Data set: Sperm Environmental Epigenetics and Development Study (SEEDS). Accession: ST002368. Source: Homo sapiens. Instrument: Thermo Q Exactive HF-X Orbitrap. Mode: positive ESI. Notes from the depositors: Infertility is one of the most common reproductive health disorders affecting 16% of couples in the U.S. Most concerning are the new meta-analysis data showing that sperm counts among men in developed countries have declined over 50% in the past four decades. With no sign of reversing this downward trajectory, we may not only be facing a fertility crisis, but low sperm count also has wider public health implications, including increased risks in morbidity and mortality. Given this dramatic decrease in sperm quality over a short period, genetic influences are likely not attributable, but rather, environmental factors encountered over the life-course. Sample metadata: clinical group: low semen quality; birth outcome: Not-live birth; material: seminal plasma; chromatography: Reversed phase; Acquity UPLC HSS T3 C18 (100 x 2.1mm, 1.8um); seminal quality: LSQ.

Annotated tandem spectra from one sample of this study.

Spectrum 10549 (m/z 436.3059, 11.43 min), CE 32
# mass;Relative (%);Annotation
71.086;1.3;C5H11+
72.081;1.9;C4H10N+
99.081;1.4;C6H11O+
105.070;0.6;
109.067;0.8;
109.086;0.5;
131.086;0.6;
145.102;0.8;
148.111;0.5;
159.117;1.3;C12H15+
163.137;0.5;
187.111;0.9;
205.122;0.9;
222.150;0.9;
236.164;1.6;
276.196;4.2;C17H26NO2+
319.227;0.8;
322.200;0.8;
372.291;2.0;C24H38NO2+
390.300;23.1;C24H40NO3+
418.297;1.9;
436.306;100.0;C25H42NO5+ (precursor)
Call: Ion formula C25H42NO5+; adduct and structure open.

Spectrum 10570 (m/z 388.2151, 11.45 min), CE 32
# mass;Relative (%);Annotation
67.054;10.5;C5H7+
79.054;22.7;C6H7+
81.070;14.4;C6H9+
83.049;6.5;C5H7O+
91.054;8.1;C7H7+
93.070;17.5;C7H9+
95.086;16.7;C7H11+
105.001;5.4;C3H5O2S+
105.070;18.2;C8H9+
107.050;6.2;C7H7O+
107.085;17.1;C8H11+
109.101;17.3;C8H13+
119.086;22.9;C9H11+
121.066;5.3;C8H9O+
121.102;10.4;C9H13+
122.027;100.0;C3H8NO2S+
123.117;7.1;C9H15+
125.060;5.1;C7H9O2+
132.012;10.3;C4H6NO2S+
133.101;17.9;C10H13+
135.081;5.4;C9H11O+
135.117;9.1;C10H15+
147.117;10.2;C11H15+
149.132;11.9;C11H17+
153.092;7.2;C9H13O2+
163.149;5.5;
167.108;6.1;
189.164;38.5;C14H21+
203.179;11.9;C15H23+
213.166;7.9;
231.174;9.3;C16H23O+
249.184;23.7;C16H25O2+
310.187;6.8;
356.192;12.2;
370.206;37.5;C19H32NO4S+
388.217;47.1;C19H34NO5S+ (precursor)
Call: Likely formula C19H33NO5S ([M+H]+, ion C19H34NO5S+).

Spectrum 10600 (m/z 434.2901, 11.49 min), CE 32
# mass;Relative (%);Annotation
71.086;1.2;C5H11+
72.081;0.8;C4H10N+
99.080;1.1;C6H11O+
108.081;0.7;C7H10N+
132.081;0.6;C9H10N+
143.086;0.7;C11H11+
148.112;2.2;C10H14N+
157.101;0.6;C12H13+
162.128;3.1;C11H16N+
176.144;0.5;C12H18N+
185.098;0.7;
188.143;2.1;C13H18N+
194.118;4.6;C11H16NO2+
203.107;0.6;C13H15O2+
208.133;11.6;C12H18NO2+
220.131;0.6;
232.133;0.5;C14H18NO2+
234.148;1.6;C14H20NO2+
262.221;1.7;
274.176;2.0;
307.217;0.6;
317.213;0.7;
320.181;0.7;
370.274;1.4;C24H36NO2+
388.284;10.8;C24H38NO3+
416.281;3.1;C25H38NO4+
434.290;100.0;C25H40NO5+ (precursor)
Call: Ion formula C25H40NO5+; adduct and structure open.

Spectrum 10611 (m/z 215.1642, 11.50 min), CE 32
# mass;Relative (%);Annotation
55.055;7.8;C4H7+
67.054;30.8;C5H7+
69.070;19.3;C5H9+
71.049;16.1;C4H7O+
79.055;6.0;C6H7+
81.070;100.0;C6H9+
83.086;5.3;C6H11+
84.960;7.9;
85.065;41.2;C5H9O+
91.055;8.5;C7H7+
93.070;4.6;C7H9+
95.086;97.6;C7H11+
97.065;8.3;C6H9O+
99.080;17.7;C6H11O+
105.070;11.6;C8H9+
107.086;7.7;C8H11+
119.086;14.7;C9H11+
121.101;12.3;C9H13+
123.117;18.6;C9H15+
137.132;14.0;C10H17+
147.117;52.1;C11H15+
159.080;14.9;
165.128;40.3;C11H17O+
168.924;19.6;
169.101;5.3;
173.097;4.7;
182.903;9.1;
182.941;17.6;
183.138;23.3;C11H19O2+
184.915;5.1;
186.935;9.4;
187.031;5.5;
187.113;4.6;
200.948;13.5;
201.046;4.1;
201.149;10.9;C11H21O3+
Call: Likely formula C12H22O3 ([M+H]+, ion C12H23O3+).

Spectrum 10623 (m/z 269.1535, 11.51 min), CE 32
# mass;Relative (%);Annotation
80.946;25.9;
81.070;28.9;C6H9+
84.960;76.1;
91.055;50.8;C7H7+
93.070;31.0;C7H9+
95.086;57.0;C7H11+
107.086;45.2;C8H11+
117.071;49.8;C9H9+
119.085;38.0;C9H11+
126.068;25.8;
129.070;100.0;C10H9+
131.086;63.0;C10H11+
139.075;27.0;C8H11O2+
141.070;39.0;C11H9+
143.084;58.1;
145.103;35.3;
155.086;49.5;C12H11+
157.102;53.8;C12H13+
169.101;48.7;C13H13+
171.083;32.5;
173.048;34.7;
173.096;42.2;C12H13O+
181.102;93.1;C14H13+
185.060;35.9;C12H9O2+
193.055;38.7;
195.117;61.1;C15H15+
201.129;54.4;
209.134;53.6;
213.129;37.8;
222.901;31.4;
223.108;55.3;
223.151;45.8;
227.116;75.2;
237.079;30.1;
241.163;52.0;
251.102;59.2;
Call: Ion formula C18H21O2+; adduct and structure open.

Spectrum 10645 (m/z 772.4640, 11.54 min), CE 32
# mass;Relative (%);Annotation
60.045;1.2;
67.055;2.2;
69.070;1.0;
79.054;2.3;
81.070;4.9;C6H9+
85.065;2.4;
91.055;1.7;
93.070;2.2;
95.085;2.3;
105.071;1.6;
107.086;1.8;
109.101;1.5;
117.070;1.3;
129.070;1.5;
131.086;1.7;
136.040;1.1;
143.087;1.3;
145.103;1.3;
155.086;1.2;
157.101;1.1;
159.116;1.1;
169.101;1.4;
171.116;1.6;
182.046;2.1;
183.117;1.3;
193.103;1.1;
207.116;1.2;
420.239;1.5;
422.261;1.8;
628.353;1.4;
694.410;1.5;
718.419;3.2;
736.440;17.7;C43H62NO9+
754.453;100.0;C43H64NO10+
754.697;1.7;
772.463;20.2;C43H66NO11+ (precursor)
Call: Likely formula C43H65NO11 ([M+H]+, ion C43H66NO11+).
Structure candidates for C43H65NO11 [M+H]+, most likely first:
- C=C1CCCC2=NCC(C)C(C)CC23CCC(C(O)CCC(=O)O)=CC3C2OC3(CC4CCCC5(CCC6(OC(C1)CC(O)C6O)O5)O4)CC(C)C(O)C2O3 (in silico): 0.12
- something else: 0.88

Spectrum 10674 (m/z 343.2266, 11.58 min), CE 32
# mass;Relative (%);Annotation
69.070;4.5;C5H9+
81.070;6.1;C6H9+
83.086;7.2;C6H11+
91.054;4.3;C7H7+
93.070;6.0;C7H9+
95.086;5.2;C7H11+
105.070;6.0;C8H9+
117.070;5.6;C9H9+
119.086;5.7;C9H11+
129.070;5.3;C10H9+
131.086;6.5;C10H11+
133.065;5.4;C9H9O+
135.080;4.4;C9H11O+
143.086;6.0;C11H11+
145.065;4.9;C10H9O+
145.102;5.1;C11H13+
147.081;4.9;C10H11O+
157.101;5.8;C12H13+
159.081;6.6;C11H11O+
159.117;8.3;C12H15+
171.080;4.5;C12H11O+
171.117;7.6;C13H15+
173.096;6.0;C12H13O+
183.117;6.2;C14H15+
185.133;6.6;C14H17+
195.116;5.6;C15H15+
201.128;10.4;C14H17O+
213.127;13.3;C15H17O+
215.145;4.2;
219.139;6.0;C14H19O2+
227.142;6.3;
231.138;10.9;C15H19O2+
245.154;4.4;C16H21O2+
307.205;9.5;C22H27O+
325.216;40.1;C22H29O2+
343.227;100.0;C22H31O3+ (precursor)
Call: Ion formula C22H31O3+; adduct and structure open.

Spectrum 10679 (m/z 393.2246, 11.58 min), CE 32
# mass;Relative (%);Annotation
207.099;3.6;C10H16NaO3+
209.116;0.9;
235.093;1.2;C11H16NaO4+
375.230;1.4;
393.225;100.0;C20H34NaO6+ (precursor)
Call: Likely formula C20H34O6 ([M+Na]+, ion C20H34NaO6+).

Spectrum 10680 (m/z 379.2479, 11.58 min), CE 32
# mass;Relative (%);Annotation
69.070;11.7;C5H9+
81.070;6.0;C6H9+
83.086;6.2;C6H11+
91.054;5.8;C7H7+
93.070;7.8;C7H9+
95.086;6.3;C7H11+
105.070;7.5;C8H9+
117.070;7.8;C9H9+
119.086;7.3;C9H11+
121.065;5.2;C8H9O+
125.096;5.1;C8H13O+
129.069;5.6;C10H9+
131.085;6.5;C10H11+
133.065;5.3;C9H9O+
135.080;8.5;C9H11O+
143.086;7.1;C11H11+
145.101;5.4;C11H13+
147.080;7.8;C10H11O+
149.096;5.3;C10H13O+
157.102;5.8;C12H13+
159.117;5.1;C12H15+
169.102;5.0;C13H13+
171.117;7.9;C13H15+
185.133;12.1;C14H17+
195.117;11.1;C15H15+
201.127;9.7;C14H17O+
213.127;20.3;
215.143;5.6;C15H19O+
217.123;9.4;C14H17O2+
227.143;7.8;
231.139;11.2;
245.155;13.5;C16H21O2+
307.207;12.8;C22H27O+
325.217;41.4;C22H29O2+
343.227;100.0;C22H31O3+
361.240;27.5;
Call: Ion formula C22H35O5+; adduct and structure open.

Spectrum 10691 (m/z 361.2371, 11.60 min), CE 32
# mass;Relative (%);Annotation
69.070;5.0;C5H9+
81.070;6.7;C6H9+
83.086;5.4;C6H11+
93.070;6.4;C7H9+
95.086;5.1;C7H11+
105.069;5.7;C8H9+
119.086;6.8;C9H11+
129.070;5.7;C10H9+
131.086;7.1;C10H11+
133.065;5.7;C9H9O+
135.081;5.9;C9H11O+
143.086;6.3;C11H11+
145.065;5.3;C10H9O+
145.101;5.0;C11H13+
157.101;5.9;C12H13+
159.081;6.5;C11H11O+
159.117;8.8;C12H15+
171.081;5.9;C12H11O+
171.117;6.5;C13H15+
183.117;7.2;C14H15+
185.096;5.2;C13H13O+
185.133;7.0;C14H17+
187.112;4.9;C13H15O+
195.118;5.1;C15H15+
199.111;4.8;C14H15O+
201.126;9.3;
209.132;5.0;
213.127;12.7;C15H17O+
219.138;7.1;C14H19O2+
227.141;8.3;
231.138;11.5;C15H19O2+
245.154;7.4;C16H21O2+
307.207;10.2;C22H27O+
325.216;38.3;C22H29O2+
343.227;100.0;C22H31O3+
361.238;27.1;C22H33O4+ (precursor)
Call: Ion formula C22H33O4+; adduct and structure open.

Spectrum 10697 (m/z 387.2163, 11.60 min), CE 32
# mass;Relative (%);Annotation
81.070;3.7;
85.065;4.3;C5H9O+
93.070;5.3;C7H9+
95.086;2.8;
131.086;9.5;C10H11+
143.087;3.3;
147.044;2.4;
149.060;3.3;
155.085;3.7;
157.101;3.2;
169.101;3.1;
171.117;2.4;
173.060;2.4;
175.076;3.0;
183.118;2.9;
185.096;6.4;C13H13O+
195.118;3.2;
197.133;3.4;
213.129;2.8;
225.128;9.6;C16H17O+
241.123;4.5;C16H17O2+
243.140;2.8;
253.121;11.9;
255.136;2.7;
269.114;2.9;
271.132;3.8;
285.145;2.7;
295.210;2.9;
305.192;3.8;
313.217;3.0;
323.201;17.5;C22H27O2+
341.211;14.4;C22H29O3+
351.195;17.9;C23H27O3+
355.188;21.8;
369.206;100.0;C23H29O4+
387.215;74.8;C23H31O5+ (precursor)
Call: Ion formula C23H31O5+; adduct and structure open.

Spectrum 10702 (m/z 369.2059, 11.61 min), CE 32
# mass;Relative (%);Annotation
69.070;2.7;C5H9+
81.070;5.1;C6H9+
93.070;5.4;C7H9+
95.086;3.3;C7H11+
105.070;2.0;C8H9+
131.086;9.2;C10H11+
143.085;3.1;C11H11+
149.060;3.1;C9H9O2+
155.086;2.2;C12H11+
169.102;2.7;C13H13+
171.080;2.0;C12H11O+
173.060;2.0;C11H9O2+
175.077;2.0;
181.103;2.0;
183.081;2.1;C13H11O+
183.117;3.6;C14H15+
185.097;2.4;C13H13O+
195.118;2.4;C15H15+
197.096;2.5;C14H13O+
197.134;3.5;C15H17+
207.116;2.3;
213.130;2.5;
225.130;7.0;
229.123;2.0;C15H17O2+
241.122;4.1;C16H17O2+
253.121;14.3;
255.138;3.1;C17H19O2+
269.111;2.0;
271.131;2.7;
295.211;2.3;
305.193;4.3;
323.200;12.5;C22H27O2+
333.187;2.5;
341.211;4.4;C22H29O3+
351.196;22.0;C23H27O3+
369.207;100.0;C23H29O4+ (precursor)
Call: Ion formula C23H29O4+; adduct and structure open.

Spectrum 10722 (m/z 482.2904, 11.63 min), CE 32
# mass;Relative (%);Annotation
69.070;2.4;C5H9+
81.070;1.1;C6H9+
86.096;0.6;
91.055;1.0;C7H7+
105.070;2.9;C8H9+
106.065;0.7;C7H8N+
107.049;1.2;C7H7O+
120.081;3.3;C8H10N+
129.071;0.6;
131.086;0.7;C10H11+
145.101;1.3;C11H13+
159.117;1.1;C12H15+
169.100;0.7;
171.117;0.6;C13H15+
187.110;0.9;
203.878;0.6;
205.121;1.2;
210.129;0.7;
236.165;1.7;C14H22NO2+
294.171;0.9;C16H24NO4+
302.800;0.9;
303.803;0.8;
306.179;0.6;
324.196;3.0;C21H26NO2+
326.209;0.6;
334.239;0.6;
370.204;0.8;
384.215;1.0;
413.220;1.3;
418.275;1.8;C28H36NO2+
419.851;0.6;
436.286;15.4;C28H38NO3+
463.779;1.0;
464.287;2.8;
464.794;0.7;
482.291;100.0;C29H40NO5+ (precursor)
Call: Ion formula C29H40NO5+; adduct and structure open.

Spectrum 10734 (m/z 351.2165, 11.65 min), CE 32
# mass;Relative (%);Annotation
67.054;6.9;C5H7+
81.070;11.9;C6H9+
93.070;5.3;C7H9+
95.086;8.6;C7H11+
99.081;12.2;C6H11O+
107.087;4.7;C8H11+
109.102;5.8;C8H13+
117.070;5.4;C9H9+
131.087;5.8;
143.086;4.9;C11H11+
145.102;6.0;C11H13+
149.097;5.1;C10H13O+
157.102;7.1;
159.118;6.5;C12H15+
169.101;5.6;C13H13+
171.117;6.1;C13H15+
173.097;6.2;C12H13O+
183.118;5.4;C14H15+
185.097;5.4;C13H13O+
187.114;7.0;
199.113;4.7;
201.092;5.5;
201.129;7.2;
203.108;5.2;C13H15O2+
205.086;11.5;C12H13O3+
213.130;7.3;
217.123;10.4;C14H17O2+
231.139;8.1;C15H19O2+
279.174;12.8;C20H23O+
297.185;34.9;C20H25O2+
301.111;14.3;
315.196;100.0;C20H27O3+
319.123;34.3;
333.207;71.1;C20H29O4+
337.133;24.2;
351.217;45.7;C20H31O5+ (precursor)
Call: Likely formula C20H30O5 ([M+H]+, ion C20H31O5+).

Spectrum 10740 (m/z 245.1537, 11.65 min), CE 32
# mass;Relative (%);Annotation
55.055;2.5;C4H7+
83.085;2.7;C6H11+
91.054;6.4;C7H7+
93.070;1.8;C7H9+
95.086;8.2;C7H11+
105.070;28.8;C8H9+
109.065;1.8;C7H9O+
117.070;2.6;C9H9+
119.086;11.0;C9H11+
121.065;4.8;C8H9O+
129.070;5.3;C10H9+
131.086;2.1;C10H11+
133.065;10.5;C9H9O+
133.100;4.0;C10H13+
135.044;3.8;C8H7O2+
135.080;5.4;C9H11O+
137.060;2.7;C8H9O2+
143.086;2.9;C11H11+
147.081;26.1;C10H11O+
149.060;6.6;C9H9O2+
151.076;7.2;C9H11O2+
157.101;2.7;C12H13+
159.117;2.7;C12H15+
161.060;5.1;C10H9O2+
161.096;13.7;C11H13O+
161.132;16.8;C12H17+
163.076;2.6;C10H11O2+
175.112;2.1;C12H15O+
175.148;6.5;C13H19+
185.131;5.9;
189.092;5.3;C12H13O2+
199.147;1.9;
203.143;22.0;C14H19O+
217.159;33.0;C15H21O+
227.144;3.3;C16H19O+
245.154;100.0;C16H21O2+ (precursor)
Call: Ion formula C16H21O2+; adduct and structure open.

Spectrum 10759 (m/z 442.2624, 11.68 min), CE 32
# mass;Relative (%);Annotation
67.054;4.4;C5H7+
79.054;2.4;
81.070;5.8;C6H9+
83.085;2.2;
91.054;3.8;
93.070;4.1;C7H9+
95.086;5.0;C7H11+
102.037;4.3;C4H8NS+
105.070;6.8;C8H9+
107.086;3.4;
109.101;2.9;
119.085;6.7;C9H11+
121.101;2.4;
131.016;5.2;C5H7O2S+
131.085;5.0;C10H11+
132.011;4.8;C4H6NO2S+
133.102;5.5;C10H13+
145.103;2.8;
147.117;4.4;C11H15+
148.043;23.9;C5H10NO2S+
149.133;2.7;
159.117;2.4;
161.133;6.1;C12H17+
173.133;2.6;
175.148;4.7;C13H19+
187.148;4.5;C14H19+
189.164;3.5;
201.164;2.7;
241.196;2.3;
277.216;10.9;C18H29O2+
285.221;3.9;
303.232;100.0;C20H31O2+
335.202;2.4;
337.220;2.3;
424.255;9.3;
442.266;13.0;C23H40NO5S+ (precursor)
Call: Likely formula C23H39NO5S ([M+H]+, ion C23H40NO5S+).
Structure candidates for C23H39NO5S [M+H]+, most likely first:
- Leukotriene E3, CCCCCCCCC=CC=CC=CC(SCC(N)C(=O)O)C(O)CCCC(=O)O: 0.10
- something else: 0.90

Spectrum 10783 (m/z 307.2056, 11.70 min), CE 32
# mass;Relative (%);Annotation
81.070;2.6;C6H9+
91.054;2.1;C7H7+
93.070;2.1;C7H9+
95.085;2.5;C7H11+
107.085;2.4;C8H11+
119.086;2.8;C9H11+
131.086;4.4;C10H11+
133.102;2.2;C10H13+
143.085;2.0;C11H11+
145.102;2.7;C11H13+
155.086;2.2;C12H11+
167.086;2.5;C13H11+
169.101;2.7;C13H13+
177.091;2.5;
181.102;3.4;C14H13+
183.080;2.5;C13H11O+
183.117;2.7;C14H15+
195.117;4.6;C15H15+
197.133;2.6;C15H17+
207.118;2.3;
209.133;4.4;C16H17+
211.112;3.1;C15H15O+
213.127;4.5;C15H17O+
221.134;2.2;
223.152;2.7;
225.124;3.8;
233.134;2.4;
237.125;3.0;
239.142;4.4;
251.141;5.6;
265.151;2.7;
275.098;2.2;
279.219;2.9;
289.195;6.8;C22H25+
293.108;3.1;
307.206;100.0;C22H27O+ (precursor)
Call: Ion formula C22H27O+; adduct and structure open.

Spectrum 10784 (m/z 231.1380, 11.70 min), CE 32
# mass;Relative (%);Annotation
79.054;6.8;C6H7+
81.034;15.6;C5H5O+
81.070;5.9;C6H9+
84.960;4.5;
91.054;5.7;C7H7+
99.080;4.3;C6H11O+
105.070;22.6;C8H9+
107.049;8.8;C7H7O+
117.070;7.4;C9H9+
119.049;4.2;C8H7O+
119.085;9.8;C9H11+
121.065;7.3;C8H9O+
129.070;15.2;C10H9+
131.050;7.6;C9H7O+
131.086;12.3;C10H11+
133.065;24.0;C9H9O+
135.081;6.7;C9H11O+
137.095;7.1;C9H13O+
143.086;11.8;C11H11+
145.065;6.6;C10H9O+
145.101;20.2;C11H13+
147.081;10.6;C10H11O+
155.086;8.7;C12H11+
157.065;10.7;C11H9O+
157.102;4.7;C12H13+
169.101;5.3;C13H13+
171.081;16.0;C12H11O+
171.117;10.7;C13H15+
173.096;52.6;C12H13O+
185.097;5.5;C13H13O+
185.133;12.5;C14H17+
189.128;5.6;C13H17O+
195.117;6.4;C15H15+
213.128;45.7;C15H17O+
217.035;7.4;
231.138;100.0;C15H19O2+ (precursor)
Call: Ion formula C15H19O2+; adduct and structure open.
